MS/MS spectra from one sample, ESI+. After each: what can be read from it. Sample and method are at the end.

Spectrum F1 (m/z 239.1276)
89.060 30 C4H9O2+
105.070 17 C8H9+
109.065 17 C7H9O+
111.044 21 C6H7O2+
123.081 21 C8H11O+
133.101 18 C10H13+
151.076 20 C9H11O2+ (C4H8O2 lost)
161.096 24 C11H13O+ (C2H6O3 lost)
163.075 38 C10H11O2+ (C3H8O2 lost)
165.091 20 C10H13O2+ (C3H6O2 lost)
179.070 29 C10H11O3+ (C3H8O lost)
179.107 38 C11H15O2+ (C2H4O2 lost)
193.123 19 C12H17O2+ (CH2O2 lost)
203.107 20 C13H15O2+ (2 H2O lost)
207.102 22 C12H15O3+ (CH4O lost)
207.138 22
220.955 23
220.972 30
220.995 18
221.117 45 C13H17O3+ (H2O lost)
221.154 24
239.127 100 C13H19O4+ precursor
Assignment: C13H19O4+; most likely C13H18O4 as [M+H]+. No structure assigned. Confidence 0.94. RT = 896 s

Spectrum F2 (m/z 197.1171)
57.071 21 C4H9+
81.071 6 C6H9+
93.070 6 C7H9+
95.050 10 C6H7O+
95.086 12 C7H11+
107.086 21 C8H11+ (C3H6O3 lost)
109.065 7 C7H9O+ (C4H8O2 lost)
109.101 11 C8H13+ (C3H4O3 lost)
119.086 14 C9H11+ (C2H6O3 lost)
123.081 14 C8H11O+ (C3H6O2 lost)
133.101 19 C10H13+ (CH2O2 + H2O lost)
135.117 30 C10H15+ (CH2O3 lost)
137.060 12 C8H9O2+ (C3H8O lost)
137.096 25 C9H13O+ (C2H4O2 lost)
151.076 8 C9H11O2+ (C2H6O lost)
151.112 10 C10H15O+ (CH2O2 lost)
161.096 14 C11H13O+ (2 H2O lost)
165.046 11
165.091 15 C10H13O2+ (CH4O lost)
174.051 9
179.107 74 C11H15O2+ (H2O lost)
197.117 100 C11H17O3+ precursor
Assignment: C11H17O3+; most likely C11H16O3 as [M+H]+. No structure assigned. Confidence 0.74. RT = 918 s.
Possible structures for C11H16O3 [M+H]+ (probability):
- Loliolide, CC1(C)CC(O)CC2(C)OC(=O)C=C12, p=0.20
- not listed, p=0.80

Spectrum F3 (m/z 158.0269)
53.039 8 C4H5+
77.039 9 C6H5+ (H3NO2S lost)
78.998 2
81.034 3
95.050 100 C6H7O+ (HNOS lost)
97.008 10
105.045 27
106.992 20
111.969 2
125.003 50
141.000 81 C6H5O2S+ (NH3 lost)
Assignment: The ion is C6H8NO2S+. Class: Benzene and substituted derivatives. Confidence 1.00. RT = 922 s

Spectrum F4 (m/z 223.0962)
107.086 11 C8H11+
121.101 11 C9H13+
123.081 9 C8H11O+
135.081 16 C9H11O+ (C3H4O3 lost)
145.101 8 C11H13+ (CH2O4 lost)
149.023 100 C8H5O3+ (C4H10O lost)
149.060 23 C9H9O2+ (C3H6O2 lost)
149.096 12 C10H13O+ (C2H2O3 lost)
159.117 8
163.075 29 C10H11O2+ (C2H4O2 lost)
163.087 11
163.112 27
167.070 9 C9H11O3+ (C3H4O lost)
177.055 37 C10H9O3+ (C2H6O lost)
177.091 15 C11H13O2+ (CH2O2 lost)
177.127 14
191.070 10 C11H11O3+ (CH4O lost)
195.101 11 C11H15O3+ (CO lost)
199.996 12
205.086 11 C12H13O3+ (H2O lost)
205.122 25
223.095 47 C12H15O4+ precursor
Assignment: The ion is C12H15O4+. Confidence 1.00. RT = 922 s

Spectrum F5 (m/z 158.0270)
53.039 9 C4H5+
77.039 9 C6H5+ (H3NO2S lost)
78.998 2
81.034 3
95.050 100 C6H7O+ (HNOS lost)
97.008 11
105.045 28
106.992 21
111.969 2
115.964 2
125.003 52
141.000 81 C6H5O2S+ (NH3 lost)
Assignment: The ion is C6H8NO2S+. Class: Benzene and substituted derivatives. Confidence 1.00. RT = 913 s

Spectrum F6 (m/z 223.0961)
95.086 12 C7H11+
107.086 13 C8H11+
121.065 14 C8H9O+
121.101 12 C9H13+
135.080 23 C9H11O+ (C3H4O3 lost)
135.117 15 C10H15+ (C2O4 lost)
149.023 100 C8H5O3+ (C4H10O lost)
149.060 26 C9H9O2+ (C3H6O2 lost)
149.096 19 C10H13O+ (C2H2O3 lost)
159.117 12
163.075 34 C10H11O2+ (C2H4O2 lost)
163.087 13
163.112 34
177.055 30 C10H9O3+ (C2H6O lost)
177.091 20 C11H13O2+ (CH2O2 lost)
177.127 13
191.070 14 C11H11O3+ (CH4O lost)
199.997 12
205.086 13 C12H13O3+ (H2O lost)
205.122 23
217.862 32
223.096 47 C12H15O4+ precursor
Assignment: The ion is C12H15O4+. Confidence 1.00. RT = 893 s

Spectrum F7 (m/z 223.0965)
107.086 14 C8H11+
121.101 13 C9H13+
135.081 23 C9H11O+ (C3H4O3 lost)
135.117 11 C10H15+ (C2O4 lost)
149.023 100 C8H5O3+ (C4H10O lost)
149.060 10 C9H9O2+ (C3H6O2 lost)
149.096 10 C10H13O+ (C2H2O3 lost)
149.132 13
159.117 11
163.075 24 C10H11O2+ (C2H4O2 lost)
163.111 19
165.091 13 C10H13O2+ (C2H2O2 lost)
177.055 28 C10H9O3+ (C2H6O lost)
177.091 10 C11H13O2+ (CH2O2 lost)
177.128 16
191.071 10 C11H11O3+ (CH4O lost)
191.107 10
195.101 10 C11H15O3+ (CO lost)
199.996 17
205.086 10 C12H13O3+ (H2O lost)
205.122 14
223.095 46 C12H15O4+ precursor
Assignment: C12H15O4+; most likely C12H14O4 as [M+H]+. No structure assigned. Confidence 0.97. RT = 940 s.
Possible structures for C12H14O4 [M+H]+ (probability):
- Diethyl phthalate, CCOC(=O)c1ccccc1C(=O)OCC, p=0.16
- Monobutyl phthalate, CCCCOC(=O)c1ccccc1C(=O)O, p=0.04
- not listed, p=0.80

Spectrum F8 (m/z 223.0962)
93.070 12 C7H9+
107.086 15 C8H11+
121.101 13 C9H13+
135.080 22 C9H11O+ (C3H4O3 lost)
135.117 13 C10H15+ (C2O4 lost)
149.023 100 C8H5O3+ (C4H10O lost)
149.060 18 C9H9O2+ (C3H6O2 lost)
149.096 17 C10H13O+ (C2H2O3 lost)
163.075 34 C10H11O2+ (C2H4O2 lost)
163.087 16
163.112 38
177.055 43 C10H9O3+ (C2H6O lost)
177.091 18 C11H13O2+ (CH2O2 lost)
177.127 16
191.107 14
199.996 23
205.086 19 C12H13O3+ (H2O lost)
205.122 33
208.084 13
220.955 20
220.985 12
223.096 56 C12H15O4+ precursor
Assignment: The ion is C12H15O4+. Confidence 1.00. RT = 915 s

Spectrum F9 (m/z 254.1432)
69.983 2
72.996 2
84.960 2
198.081 76 C7H12N5S+ (C4H8 lost)
219.254 2
222.076 2
254.143 100 C11H20N5S+ precursor
Assignment: Best structure, with high confidence: Irgarol, CSc1nc(NC2CC2)nc(NC(C)(C)C)n1 (C11H19N5S, [M+H]+). Class: Triazines. Confidence 0.93. RT = 871 s.
Possible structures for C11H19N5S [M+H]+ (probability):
- Irgarol, CSc1nc(NC2CC2)nc(NC(C)(C)C)n1, p=0.93
- not listed, p=0.07

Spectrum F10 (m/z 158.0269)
53.039 9 C4H5+
77.039 9 C6H5+ (H3NO2S lost)
78.998 3
81.034 3
95.050 100 C6H7O+ (HNOS lost)
97.008 12
105.045 28
106.992 23
111.969 2
125.003 55
141.000 83 C6H5O2S+ (NH3 lost)
Assignment: The ion is C6H8NO2S+. Class: Benzene and substituted derivatives. Confidence 1.00. RT = 907 s

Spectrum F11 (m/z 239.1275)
89.060 24 C4H9O2+
95.086 17 C7H11+
109.065 20 C7H9O+
111.044 18 C6H7O2+
119.086 21 C9H11+
123.081 19 C8H11O+
133.101 21 C10H13+
151.075 18 C9H11O2+ (C4H8O2 lost)
161.096 28 C11H13O+ (C2H6O3 lost)
163.075 28 C10H11O2+ (C3H8O2 lost)
165.091 26 C10H13O2+ (C3H6O2 lost)
175.112 21 C12H15O+ (CH2O2 + H2O lost)
179.070 31 C10H11O3+ (C3H8O lost)
179.107 47 C11H15O2+ (C2H4O2 lost)
193.122 29 C12H17O2+ (CH2O2 lost)
203.106 24 C13H15O2+ (2 H2O lost)
207.102 35 C12H15O3+ (CH4O lost)
207.138 22
220.968 17
221.117 59 C13H17O3+ (H2O lost)
221.153 27
239.127 100 C13H19O4+ precursor
Assignment: The ion is C13H19O4+. Confidence 1.00. RT = 884 s

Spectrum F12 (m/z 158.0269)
53.039 11 C4H5+
77.039 9 C6H5+ (H3NO2S lost)
78.998 3
81.034 3
95.050 100 C6H7O+ (HNOS lost)
97.008 17
102.092 2
105.045 29
106.992 29
111.969 2
115.964 4
116.968 3
125.003 74
130.008 2
134.972 2
141.000 86 C6H5O2S+ (NH3 lost)
148.018 3
Assignment: The ion is C6H8NO2S+. Class: Benzene and substituted derivatives. Confidence 1.00. RT = 891 s

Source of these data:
Source given for the study: Synechococcus and Environmental
Mass spectrometer: Q-Exactive HF
Preparation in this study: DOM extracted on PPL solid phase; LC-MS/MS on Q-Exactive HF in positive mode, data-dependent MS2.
Sample: method: Q-Exactive HF, positive mode, MS2
Project: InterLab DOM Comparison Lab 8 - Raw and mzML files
Tags: InterLab DOM Samples
